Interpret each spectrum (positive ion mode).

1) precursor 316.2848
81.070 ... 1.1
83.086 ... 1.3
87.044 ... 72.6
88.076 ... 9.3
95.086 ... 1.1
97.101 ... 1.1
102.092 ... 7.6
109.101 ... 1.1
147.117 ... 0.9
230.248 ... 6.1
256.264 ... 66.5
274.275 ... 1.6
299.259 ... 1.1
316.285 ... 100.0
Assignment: The ion is C18H38NO3+. Retention 9.4 min.
Annotated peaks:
  87.044 C4H7O2+
  88.076 C4H10NO+
  102.092 C5H12NO+
  230.248 C14H32NO+ loss of C4H6O2
  256.264 C16H34NO+ loss of C2H4O2
  316.285 C18H38NO3+ precursor

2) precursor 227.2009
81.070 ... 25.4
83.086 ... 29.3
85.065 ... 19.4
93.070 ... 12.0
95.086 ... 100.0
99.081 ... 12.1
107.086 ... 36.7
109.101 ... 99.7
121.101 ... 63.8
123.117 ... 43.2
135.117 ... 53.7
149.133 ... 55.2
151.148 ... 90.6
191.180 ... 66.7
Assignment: The ion is C14H27O2+. Retention 9.7 min.
Annotated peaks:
  81.070 C6H9+
  83.086 C6H11+
  85.065 C5H9O+
  93.070 C7H9+
  95.086 C7H11+
  99.081 C6H11O+
  107.086 C8H11+
  109.101 C8H13+
  121.101 C9H13+
  123.117 C9H15+
  149.133 C11H17+ loss of C3H10O2
  151.148 C11H19+ loss of C3H8O2
  191.180 C14H23+ loss of 2 H2O

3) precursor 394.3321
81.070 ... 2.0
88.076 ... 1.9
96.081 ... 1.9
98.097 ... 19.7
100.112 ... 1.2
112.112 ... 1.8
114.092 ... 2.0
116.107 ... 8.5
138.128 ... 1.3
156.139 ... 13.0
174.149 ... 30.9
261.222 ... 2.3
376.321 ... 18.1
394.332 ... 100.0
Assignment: C24H44NO3+; most likely C24H43NO3 as [M+H]+. No structure assigned. Retention 9.8 min.
Annotated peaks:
  81.070 C6H9+
  88.076 C4H10NO+
  96.081 C6H10N+
  98.097 C6H12N+
  112.112 C7H14N+
  114.092 C6H12NO+
  116.107 C6H14NO+
  138.128 C9H16N+
  156.139 C9H18NO+
  174.149 C9H20NO2+
  261.222 C18H29O+
  376.321 C24H42NO2+ loss of H2O
  394.332 C24H44NO3+ precursor

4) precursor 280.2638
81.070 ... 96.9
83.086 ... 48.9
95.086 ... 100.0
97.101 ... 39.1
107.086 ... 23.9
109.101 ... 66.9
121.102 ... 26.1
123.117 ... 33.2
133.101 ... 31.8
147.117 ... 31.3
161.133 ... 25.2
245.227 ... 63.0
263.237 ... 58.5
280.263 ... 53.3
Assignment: The ion is C18H34NO+. Retention 10.0 min.
Annotated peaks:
  81.070 C6H9+
  83.086 C6H11+
  95.086 C7H11+
  97.101 C7H13+
  107.086 C8H11+
  109.101 C8H13+
  121.102 C9H13+
  123.117 C9H15+
  133.101 C10H13+
  147.117 C11H15+
  245.227 C18H29+ loss of H2O + NH3
  263.237 C18H31O+ loss of NH3
  280.263 C18H34NO+ precursor

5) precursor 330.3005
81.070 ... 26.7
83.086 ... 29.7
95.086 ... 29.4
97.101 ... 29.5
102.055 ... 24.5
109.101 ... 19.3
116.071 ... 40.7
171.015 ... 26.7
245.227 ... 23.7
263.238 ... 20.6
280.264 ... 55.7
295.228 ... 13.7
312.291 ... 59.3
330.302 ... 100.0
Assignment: The ion is C19H40NO3+. Retention 10.1 min.
Annotated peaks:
  81.070 C6H9+
  83.086 C6H11+
  95.086 C7H11+
  97.101 C7H13+
  102.055 C4H8NO2+
  109.101 C8H13+
  116.071 C5H10NO2+
  245.227 C18H29+ loss of CH11NO3
  263.238 C18H31O+ loss of CH9NO2
  280.264 C18H34NO+ loss of CH6O2
  312.291 C19H38NO2+ loss of H2O
  330.302 C19H40NO3+ precursor

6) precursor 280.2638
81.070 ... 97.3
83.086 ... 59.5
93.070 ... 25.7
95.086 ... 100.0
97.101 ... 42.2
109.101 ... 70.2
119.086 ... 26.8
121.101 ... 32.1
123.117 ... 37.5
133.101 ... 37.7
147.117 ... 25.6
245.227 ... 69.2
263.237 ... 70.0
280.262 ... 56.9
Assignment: The ion is C18H34NO+. Retention 10.1 min.
Annotated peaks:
  81.070 C6H9+
  83.086 C6H11+
  93.070 C7H9+
  95.086 C7H11+
  97.101 C7H13+
  109.101 C8H13+
  119.086 C9H11+
  121.101 C9H13+
  123.117 C9H15+
  133.101 C10H13+
  147.117 C11H15+
  245.227 C18H29+ loss of H2O + NH3
  263.237 C18H31O+ loss of NH3
  280.262 C18H34NO+ precursor

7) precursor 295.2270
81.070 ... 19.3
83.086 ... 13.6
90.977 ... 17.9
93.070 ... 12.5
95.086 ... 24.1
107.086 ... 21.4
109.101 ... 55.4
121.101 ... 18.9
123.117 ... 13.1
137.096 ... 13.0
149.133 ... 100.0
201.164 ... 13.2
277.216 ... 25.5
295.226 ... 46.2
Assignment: The ion is C18H31O3+. Retention 10.2 min.
Annotated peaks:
  81.070 C6H9+
  83.086 C6H11+
  93.070 C7H9+
  95.086 C7H11+
  107.086 C8H11+
  109.101 C8H13+
  121.101 C9H13+
  123.117 C9H15+
  137.096 C9H13O+
  149.133 C11H17+
  201.164 C15H21+ loss of C3H10O3
  277.216 C18H29O2+ loss of H2O
  295.226 C18H31O3+ precursor

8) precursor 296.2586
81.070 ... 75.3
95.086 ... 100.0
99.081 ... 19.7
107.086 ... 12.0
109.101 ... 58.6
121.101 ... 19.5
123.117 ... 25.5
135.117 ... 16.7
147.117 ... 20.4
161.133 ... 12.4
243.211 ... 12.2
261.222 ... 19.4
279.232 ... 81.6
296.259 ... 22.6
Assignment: The ion is C18H34NO2+. Retention 10.2 min.
Annotated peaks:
  81.070 C6H9+
  95.086 C7H11+
  99.081 C6H11O+
  107.086 C8H11+
  109.101 C8H13+
  121.101 C9H13+
  123.117 C9H15+
  135.117 C10H15+
  147.117 C11H15+
  161.133 C12H17+
  243.211 C18H27+ loss of 2 H2O + NH3
  261.222 C18H29O+ loss of H2O + NH3
  279.232 C18H31O2+ loss of NH3
  296.259 C18H34NO2+ precursor

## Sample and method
Source given for the study: environmental samples
Mass spectrometer: Q Exactive
Run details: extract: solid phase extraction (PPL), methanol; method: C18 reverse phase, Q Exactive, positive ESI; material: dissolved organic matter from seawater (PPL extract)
Title: Lab ETNP 2017 and 2018
